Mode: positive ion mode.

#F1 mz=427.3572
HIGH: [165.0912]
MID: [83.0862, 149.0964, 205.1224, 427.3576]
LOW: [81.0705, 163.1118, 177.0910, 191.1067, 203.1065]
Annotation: Ion formula C29H47O2+; adduct and structure open. Likely class: Prenol lipids. Estimated probability 0.94. It comes off at 455 s.
Assigned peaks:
  427.3576 C29H47O2+ (precursor)
  205.1224 C13H17O2+
  203.1065 C13H15O2+
  191.1067 C12H15O2+
  177.0910 C11H13O2+
  165.0912 C10H13O2+
  163.1118 C11H15O+
  149.0964 C10H13O+
  83.0862 C6H11+
  81.0705 C6H9+

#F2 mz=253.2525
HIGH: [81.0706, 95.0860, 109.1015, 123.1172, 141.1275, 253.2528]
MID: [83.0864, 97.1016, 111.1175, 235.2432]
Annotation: Ion formula C17H33O+; adduct and structure open. Estimated probability 1.00. It comes off at 462 s.
Assigned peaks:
  253.2528 C17H33O+ (precursor)
  235.2432 C17H31+ (loss of H2O)
  141.1275 C9H17O+
  123.1172 C9H15+
  111.1175 C8H15+
  109.1015 C8H13+
  97.1016 C7H13+
  95.0860 C7H11+
  83.0864 C6H11+
  81.0706 C6H9+

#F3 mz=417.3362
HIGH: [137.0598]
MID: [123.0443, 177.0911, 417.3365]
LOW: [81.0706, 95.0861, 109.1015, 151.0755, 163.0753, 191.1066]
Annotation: Ion formula C27H45O3+; adduct and structure open. Estimated probability 0.95. It comes off at 414 s.
Assigned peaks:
  417.3365 C27H45O3+ (precursor)
  191.1066 C12H15O2+
  177.0911 C11H13O2+
  163.0753 C10H11O2+
  151.0755 C9H11O2+
  137.0598 C8H9O2+
  123.0443 C7H7O2+
  109.1015 C8H13+
  95.0861 C7H11+
  81.0706 C6H9+

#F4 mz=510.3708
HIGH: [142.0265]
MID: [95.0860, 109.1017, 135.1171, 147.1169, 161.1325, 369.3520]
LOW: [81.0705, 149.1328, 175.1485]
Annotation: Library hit: CC(C)CCCC(C)C1CCC2C3CC=C4CC(OP(=O)(O)OCCN)CCC4(C)C3CCC12C; C29H52NO4P; [M+H]+. It comes off at 410 s.
Assigned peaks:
  369.3520 C27H45+ (*C1CCC2(C)C(=CCC3C2CCC2(C)C(C(C)CCCC(C)C)CCC32)C1)
  175.1485 C13H19+
  161.1325 C12H17+
  149.1328 C11H17+
  147.1169 C11H15+
  142.0265 C2H9NO4P+
  109.1017 C8H13+
  95.0860 C7H11+
  81.0705 C6H9+

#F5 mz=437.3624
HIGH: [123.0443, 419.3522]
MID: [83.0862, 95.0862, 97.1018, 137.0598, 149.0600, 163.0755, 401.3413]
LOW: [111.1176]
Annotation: Likely formula C27H48O4 ([M+H]+, ion C27H49O4+). Likely class: Fatty Acyls. Estimated probability 0.99. It comes off at 420 s.
Assigned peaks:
  419.3522 C27H47O3+ (loss of H2O)
  401.3413 C27H45O2+ (loss of 2 H2O)
  163.0755 C10H11O2+
  149.0600 C9H9O2+
  137.0598 C8H9O2+
  123.0443 C7H7O2+
  111.1176 C8H15+
  97.1018 C7H13+
  95.0862 C7H11+
  83.0862 C6H11+
Candidates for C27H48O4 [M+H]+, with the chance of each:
  OCCCCCCCCCCCCCCCCCCCC(O)Cc1cc(O)cc(O)c1 (in silico): 0.07
  CCCCCCC(O)C(O)CCCCCCCCCCCCCc1cc(O)cc(O)c1 (in silico): 0.06
  something else: 0.87

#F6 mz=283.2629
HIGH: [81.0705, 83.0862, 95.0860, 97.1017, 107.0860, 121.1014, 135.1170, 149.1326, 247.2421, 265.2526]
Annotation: Ion formula C18H35O2+; adduct and structure open. Estimated probability 1.00. It comes off at 403 s.
Assigned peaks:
  265.2526 C18H33O+ (loss of H2O)
  247.2421 C18H31+ (loss of 2 H2O)
  149.1326 C11H17+
  107.0860 C8H11+
  97.1017 C7H13+
  95.0860 C7H11+
  83.0862 C6H11+
  81.0705 C6H9+

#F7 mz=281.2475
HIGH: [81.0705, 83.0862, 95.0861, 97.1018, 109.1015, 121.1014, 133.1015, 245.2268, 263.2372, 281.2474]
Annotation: Ion formula C18H33O2+; adduct and structure open. Likely class: Fatty Acyls. Estimated probability 1.00. It comes off at 428 s.
Assigned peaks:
  281.2474 C18H33O2+ (precursor)
  263.2372 C18H31O+ (loss of H2O)
  245.2268 C18H29+ (loss of 2 H2O)
  133.1015 C10H13+
  109.1015 C8H13+
  97.1018 C7H13+
  95.0861 C7H11+
  83.0862 C6H11+
  81.0705 C6H9+

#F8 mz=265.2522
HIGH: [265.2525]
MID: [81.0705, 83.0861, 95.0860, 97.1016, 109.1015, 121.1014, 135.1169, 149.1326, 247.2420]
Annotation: Ion formula C18H33O+; adduct and structure open. Likely class: Fatty Acyls. Estimated probability 1.00. It comes off at 442 s.
Assigned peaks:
  265.2525 C18H33O+ (precursor)
  247.2420 C18H31+ (loss of H2O)
  149.1326 C11H17+
  109.1015 C8H13+
  97.1016 C7H13+
  95.0860 C7H11+
  83.0861 C6H11+
  81.0705 C6H9+

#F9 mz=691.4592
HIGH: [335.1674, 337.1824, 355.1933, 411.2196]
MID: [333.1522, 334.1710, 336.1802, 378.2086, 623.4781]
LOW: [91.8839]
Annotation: No annotation. It comes off at 449 s.

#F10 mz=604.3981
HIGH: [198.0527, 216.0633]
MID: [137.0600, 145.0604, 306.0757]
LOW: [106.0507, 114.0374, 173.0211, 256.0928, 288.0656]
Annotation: Not annotated. It comes off at 412 s.

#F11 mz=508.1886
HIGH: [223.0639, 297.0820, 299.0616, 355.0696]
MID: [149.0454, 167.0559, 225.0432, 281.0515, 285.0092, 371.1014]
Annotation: No annotation. It comes off at 436 s.

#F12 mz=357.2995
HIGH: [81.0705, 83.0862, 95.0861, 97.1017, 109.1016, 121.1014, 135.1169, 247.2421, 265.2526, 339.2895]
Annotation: MG 18:1, C21H40O4, [M+H]+ (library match). Compound class: monoacylglycerol. It comes off at 447 s.
Assigned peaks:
  339.2895 C21H39O3+ (loss of H2O)
  265.2526 C18H33O+ (loss of C3H8O3)
  247.2421 C18H31+
  109.1016 C8H13+
  97.1017 C7H13+
  95.0861 C7H11+
  83.0862 C6H11+
  81.0705 C6H9+

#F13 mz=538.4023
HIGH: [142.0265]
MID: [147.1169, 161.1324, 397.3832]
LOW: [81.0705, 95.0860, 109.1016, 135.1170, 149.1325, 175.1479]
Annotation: C31H56NO4P, [M+H]+, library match (level 2). SMILES CCC(CCC(C)C1CCC2C3CC=C4CC(OP(=O)(O)OCCN)CCC4(C)C3CCC12C)C(C)C. It comes off at 433 s.
Assigned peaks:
  397.3832 C29H49+
  175.1479 C13H19+
  161.1324 C12H17+
  149.1325 C11H17+
  147.1169 C11H15+
  142.0265 C2H9NO4P+
  109.1016 C8H13+
  95.0860 C7H11+
  81.0705 C6H9+

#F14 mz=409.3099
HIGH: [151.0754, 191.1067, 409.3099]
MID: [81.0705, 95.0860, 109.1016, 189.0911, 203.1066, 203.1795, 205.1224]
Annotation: Ion formula C28H41O2+; adduct and structure open. Likely class: Prenol lipids. Estimated probability 0.99. It comes off at 443 s.
Assigned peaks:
  409.3099 C28H41O2+ (precursor)
  205.1224 C13H17O2+
  203.1795 C15H23+
  203.1066 C13H15O2+
  191.1067 C12H15O2+
  189.0911 C12H13O2+
  151.0754 C9H11O2+
  109.1016 C8H13+
  95.0860 C7H11+
  81.0705 C6H9+
Candidates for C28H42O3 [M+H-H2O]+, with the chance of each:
  13'-Hydroxy-gamma-tocotrienol, CC(=CCCC(C)=CCCC(C)=CCCC1(C)CCc2cc(O)c(C)c(C)c2O1)CO: 0.12
  something else: 0.88

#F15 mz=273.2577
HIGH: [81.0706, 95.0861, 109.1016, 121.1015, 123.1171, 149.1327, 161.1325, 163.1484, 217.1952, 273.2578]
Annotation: Ion formula C20H33+; adduct and structure open. Estimated probability 1.00. It comes off at 456 s.
Assigned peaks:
  273.2578 C20H33+ (precursor)
  217.1952 C16H25+ (loss of C4H8)
  163.1484 C12H19+
  161.1325 C12H17+
  149.1327 C11H17+
  123.1171 C9H15+
  109.1016 C8H13+
  95.0861 C7H11+
  81.0706 C6H9+

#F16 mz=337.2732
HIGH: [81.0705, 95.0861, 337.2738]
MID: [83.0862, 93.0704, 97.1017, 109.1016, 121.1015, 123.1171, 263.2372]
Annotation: Ion formula C21H37O3+; adduct and structure open. Estimated probability 1.00. It comes off at 423 s.
Assigned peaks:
  337.2738 C21H37O3+ (precursor)
  263.2372 C18H31O+ (loss of C3H6O2)
  123.1171 C9H15+
  109.1016 C8H13+
  97.1017 C7H13+
  95.0861 C7H11+
  93.0704 C7H9+
  83.0862 C6H11+
  81.0705 C6H9+

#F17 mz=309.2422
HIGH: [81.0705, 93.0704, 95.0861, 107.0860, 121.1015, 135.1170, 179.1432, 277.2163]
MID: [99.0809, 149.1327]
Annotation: Ion formula C19H33O3+; adduct and structure open. Estimated probability 1.00. It comes off at 430 s.
Assigned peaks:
  277.2163 C18H29O2+ (loss of CH4O)
  179.1432 C12H19O+
  149.1327 C11H17+
  107.0860 C8H11+
  99.0809 C6H11O+
  95.0861 C7H11+
  93.0704 C7H9+
  81.0705 C6H9+

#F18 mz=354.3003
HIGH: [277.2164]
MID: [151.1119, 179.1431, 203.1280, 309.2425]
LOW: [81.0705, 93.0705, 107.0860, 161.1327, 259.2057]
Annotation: Ion formula C21H40NO3+; adduct and structure open. Estimated probability 0.97. It comes off at 433 s.
Assigned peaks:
  309.2425 C19H33O3+ (loss of C2H7N)
  277.2164 C18H29O2+ (loss of C3H11NO)
  259.2057 C18H27O+ (loss of C3H13NO2)
  179.1431 C12H19O+
  161.1327 C12H17+
  151.1119 C10H15O+
  107.0860 C8H11+
  93.0705 C7H9+
  81.0705 C6H9+

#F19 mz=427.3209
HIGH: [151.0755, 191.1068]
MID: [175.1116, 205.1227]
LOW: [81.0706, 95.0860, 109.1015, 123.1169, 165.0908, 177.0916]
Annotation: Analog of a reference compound (CC(C)=CCCC(C)=CCCC(C)=CCC=C(C)CCc1cc(O)cc(O)c1O); mass difference +28.0313, +C2H4. Likely C28H42O3, observed as [M+H]+. The link is tentative. It comes off at 405 s.
Assigned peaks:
  205.1227 C13H17O2+
  191.1068 C12H15O2+
  177.0916 C11H13O2+
  165.0908 C10H13O2+
  151.0755 C9H11O2+
  123.1169 C9H15+
  109.1015 C8H13+
  95.0860 C7H11+
  81.0706 C6H9+

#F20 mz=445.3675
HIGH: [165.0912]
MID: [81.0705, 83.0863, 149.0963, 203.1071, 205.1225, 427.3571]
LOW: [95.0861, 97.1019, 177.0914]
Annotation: Ion formula C29H49O3+; adduct and structure open. Likely class: Prenol lipids. Estimated probability 1.00. It comes off at 455 s.
Assigned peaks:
  427.3571 C29H47O2+ (loss of H2O)
  205.1225 C13H17O2+
  203.1071 C13H15O2+
  177.0914 C11H13O2+
  165.0912 C10H13O2+
  149.0963 C10H13O+
  97.1019 C7H13+
  95.0861 C7H11+
  83.0863 C6H11+
  81.0705 C6H9+

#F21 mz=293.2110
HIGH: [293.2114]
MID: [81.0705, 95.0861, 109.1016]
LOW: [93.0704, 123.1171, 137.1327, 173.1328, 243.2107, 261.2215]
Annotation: Ion formula C18H29O3+; adduct and structure open. Estimated probability 0.98. It comes off at 409 s.
Assigned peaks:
  293.2114 C18H29O3+ (precursor)
  173.1328 C13H17+
  137.1327 C10H17+
  123.1171 C9H15+
  109.1016 C8H13+
  95.0861 C7H11+
  93.0704 C7H9+
  81.0705 C6H9+

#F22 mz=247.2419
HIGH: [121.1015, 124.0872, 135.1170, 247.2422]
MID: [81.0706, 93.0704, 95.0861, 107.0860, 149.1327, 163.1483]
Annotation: Ion formula C18H31+; adduct and structure open. Estimated probability 1.00. It comes off at 452 s.
Assigned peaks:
  247.2422 C18H31+ (precursor)
  163.1483 C12H19+ (loss of C6H12)
  149.1327 C11H17+ (loss of C7H14)
  107.0860 C8H11+
  95.0861 C7H11+
  93.0704 C7H9+
  81.0706 C6H9+

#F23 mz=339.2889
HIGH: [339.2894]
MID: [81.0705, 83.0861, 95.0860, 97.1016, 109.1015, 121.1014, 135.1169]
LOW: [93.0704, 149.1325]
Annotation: Ion formula C21H39O3+; adduct and structure open. Likely class: Glycerolipids. Estimated probability 1.00. It comes off at 442 s.
Assigned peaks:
  339.2894 C21H39O3+ (precursor)
  149.1325 C11H17+
  109.1015 C8H13+
  97.1016 C7H13+
  95.0860 C7H11+
  93.0704 C7H9+
  83.0861 C6H11+
  81.0705 C6H9+

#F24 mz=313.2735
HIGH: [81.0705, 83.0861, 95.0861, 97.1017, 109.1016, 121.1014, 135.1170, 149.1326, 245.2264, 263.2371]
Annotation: Ion formula C19H37O3+; adduct and structure open. Likely class: Fatty Acyls. Estimated probability 1.00. It comes off at 427 s.
Assigned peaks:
  263.2371 C18H31O+ (loss of CH6O2)
  245.2264 C18H29+ (loss of CH8O3)
  149.1326 C11H17+
  109.1016 C8H13+
  97.1017 C7H13+
  95.0861 C7H11+
  83.0861 C6H11+
  81.0705 C6H9+

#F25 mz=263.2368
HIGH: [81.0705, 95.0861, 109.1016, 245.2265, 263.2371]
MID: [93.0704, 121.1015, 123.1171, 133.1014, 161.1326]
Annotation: Ion formula C18H31O+; adduct and structure open. Likely class: Fatty Acyls. May be an in-source fragment. Estimated probability 1.00. It comes off at 423 s.
Assigned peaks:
  263.2371 C18H31O+ (precursor)
  245.2265 C18H29+ (loss of H2O)
  161.1326 C12H17+
  133.1014 C10H13+
  123.1171 C9H15+
  109.1016 C8H13+
  95.0861 C7H11+
  93.0704 C7H9+
  81.0705 C6H9+

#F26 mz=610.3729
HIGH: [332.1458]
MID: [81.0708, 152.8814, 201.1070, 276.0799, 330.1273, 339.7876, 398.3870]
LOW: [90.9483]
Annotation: Not annotated. It comes off at 431 s.

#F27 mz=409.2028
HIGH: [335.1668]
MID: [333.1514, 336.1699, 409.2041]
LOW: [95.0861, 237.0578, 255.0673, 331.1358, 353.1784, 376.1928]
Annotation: Not annotated. It comes off at 428 s.

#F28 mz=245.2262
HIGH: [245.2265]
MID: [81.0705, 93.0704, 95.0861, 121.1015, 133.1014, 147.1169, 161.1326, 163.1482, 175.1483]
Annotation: Ion formula C18H29+; adduct and structure open. Estimated probability 1.00. It comes off at 418 s.
Assigned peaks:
  245.2265 C18H29+ (precursor)
  175.1483 C13H19+ (loss of C5H10)
  163.1482 C12H19+ (loss of C6H10)
  161.1326 C12H17+ (loss of C6H12)
  147.1169 C11H15+ (loss of C7H14)
  133.1014 C10H13+
  95.0861 C7H11+
  93.0704 C7H9+
  81.0705 C6H9+

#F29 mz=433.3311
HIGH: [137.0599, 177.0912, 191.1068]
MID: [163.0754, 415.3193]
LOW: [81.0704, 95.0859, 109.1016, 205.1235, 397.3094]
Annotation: Ion formula C27H45O4+; adduct and structure open. Likely class: Prenol lipids. Estimated probability 1.00. It comes off at 454 s.
Assigned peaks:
  191.1068 C12H15O2+
  177.0912 C11H13O2+
  163.0754 C10H11O2+
  137.0599 C8H9O2+

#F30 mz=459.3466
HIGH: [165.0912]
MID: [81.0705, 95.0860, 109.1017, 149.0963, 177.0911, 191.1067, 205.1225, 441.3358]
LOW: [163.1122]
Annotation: Ion formula C29H47O4+; adduct and structure open. Likely class: Prenol lipids. Estimated probability 1.00. It comes off at 449 s.
Assigned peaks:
  205.1225 C13H17O2+
  191.1067 C12H15O2+
  177.0911 C11H13O2+
  165.0912 C10H13O2+
  163.1122 C11H15O+
  149.0963 C10H13O+
  109.1017 C8H13+
  95.0860 C7H11+
  81.0705 C6H9+

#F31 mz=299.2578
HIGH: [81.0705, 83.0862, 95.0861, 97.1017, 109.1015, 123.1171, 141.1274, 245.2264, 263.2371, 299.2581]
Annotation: Ion formula C18H35O3+; adduct and structure open. Estimated probability 1.00. It comes off at 414 s.
Assigned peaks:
  299.2581 C18H35O3+ (precursor)
  263.2371 C18H31O+ (loss of 2 H2O)
  245.2264 C18H29+ (loss of 3 H2O)
  141.1274 C9H17O+
  123.1171 C9H15+
  109.1015 C8H13+
  97.1017 C7H13+
  95.0861 C7H11+
  83.0862 C6H11+
  81.0705 C6H9+

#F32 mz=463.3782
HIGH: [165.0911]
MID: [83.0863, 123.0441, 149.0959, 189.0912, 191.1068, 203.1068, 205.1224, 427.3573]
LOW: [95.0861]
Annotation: Likely formula C29H50O4 ([M+H]+, ion C29H51O4+). Likely class: Prenol lipids. Estimated probability 0.96. It comes off at 455 s.
Assigned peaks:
  427.3573 C29H47O2+ (loss of 2 H2O)
  205.1224 C13H17O2+
  203.1068 C13H15O2+
  191.1068 C12H15O2+
  189.0912 C12H13O2+
  165.0911 C10H13O2+
  149.0959 C10H13O+
  123.0441 C7H7O2+
  95.0861 C7H11+
  83.0863 C6H11+
Candidates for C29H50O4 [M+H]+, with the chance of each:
  Cc1c(C)c2c(c(C)c1O)CCC(C)(CCCC(C)CCCC(C)(O)CCCC(C)(C)O)O2: 0.24
  Cc1c(C)c2c(c(C)c1O)CCC(C)(CCCC(C)CC(O)CC(C)CCCC(C)(C)O)O2: 0.09
  something else: 0.67

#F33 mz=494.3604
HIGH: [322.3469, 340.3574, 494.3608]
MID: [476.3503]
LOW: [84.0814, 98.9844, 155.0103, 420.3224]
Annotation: Lipid LPE O-20:1 (C25H52NO6P, [M+H]+), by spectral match. Class: ether lysophosphatidylethanolamine. It comes off at 426 s.
Assigned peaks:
  494.3608 C25H53NO6P+ (precursor)
  340.3574 C22H46NO+
  322.3469 C22H44N+
  155.0103 C3H8O5P+
  84.0814 C5H10N+

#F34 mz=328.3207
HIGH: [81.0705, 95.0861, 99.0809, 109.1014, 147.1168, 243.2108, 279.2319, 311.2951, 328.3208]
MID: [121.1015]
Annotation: Ion formula C20H42NO2+; adduct and structure open. Estimated probability 0.92. It comes off at 449 s.
Assigned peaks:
  328.3208 C20H42NO2+ (precursor)
  311.2951 C20H39O2+ (loss of NH3)
  147.1168 C11H15+
  109.1014 C8H13+
  99.0809 C6H11O+
  95.0861 C7H11+
  81.0705 C6H9+

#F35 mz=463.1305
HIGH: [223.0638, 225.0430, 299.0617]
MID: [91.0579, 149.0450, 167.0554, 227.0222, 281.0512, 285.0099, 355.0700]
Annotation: C23H25F3N2O5S, [M+H-2H2O]+, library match (level 2). SMILES CC1CN(c2ccc(OC(F)(F)F)cc2)CC(C)N1S(=O)(=O)c1cccc2c1CC(C(=O)O)C2 Isomers are not excluded. It comes off at 436 s.
Assigned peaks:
  355.0700 C19H10F3N2O2+
  299.0617 C16H13NO3S+•
  281.0512 C16H11NO2S+•
  91.0579 C4H11S+

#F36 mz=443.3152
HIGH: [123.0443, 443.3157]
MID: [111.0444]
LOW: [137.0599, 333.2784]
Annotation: Ion formula C28H43O4+; adduct and structure open. Likely class: Phenols. Estimated probability 0.99. It comes off at 414 s.
Assigned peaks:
  443.3157 C28H43O4+ (precursor)
  137.0599 C8H9O2+
  123.0443 C7H7O2+
  111.0444 C6H7O2+

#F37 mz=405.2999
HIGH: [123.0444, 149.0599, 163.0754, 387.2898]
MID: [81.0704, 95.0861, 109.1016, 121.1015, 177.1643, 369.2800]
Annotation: Ion formula C25H41O4+; adduct and structure open. Likely class: Fatty Acyls. Estimated probability 1.00. It comes off at 413 s.
Assigned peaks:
  387.2898 C25H39O3+ (loss of H2O)
  369.2800 C25H37O2+ (loss of 2 H2O)
  177.1643 C13H21+
  163.0754 C10H11O2+
  149.0599 C9H9O2+
  123.0444 C7H7O2+
  109.1016 C8H13+
  95.0861 C7H11+
  81.0704 C6H9+

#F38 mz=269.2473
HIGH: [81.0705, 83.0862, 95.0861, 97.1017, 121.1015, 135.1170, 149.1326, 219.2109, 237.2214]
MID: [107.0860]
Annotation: Ion formula C17H33O2+; adduct and structure open. Likely class: Fatty Acyls. Estimated probability 1.00. It comes off at 423 s.
Assigned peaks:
  237.2214 C16H29O+ (loss of CH4O)
  219.2109 C16H27+ (loss of CH6O2)
  107.0860 C8H11+
  97.1017 C7H13+
  95.0861 C7H11+
  83.0862 C6H11+
  81.0705 C6H9+

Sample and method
Source: Mus musculus
Instrument: Q Exactive
Time: day 0
Extract: methanol-water (4:1)
Treatment: iron-deficient diet
Material: feces
Method: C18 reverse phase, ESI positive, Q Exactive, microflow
Health: healthy
Data set: 09182020 Mouse diet study microflow
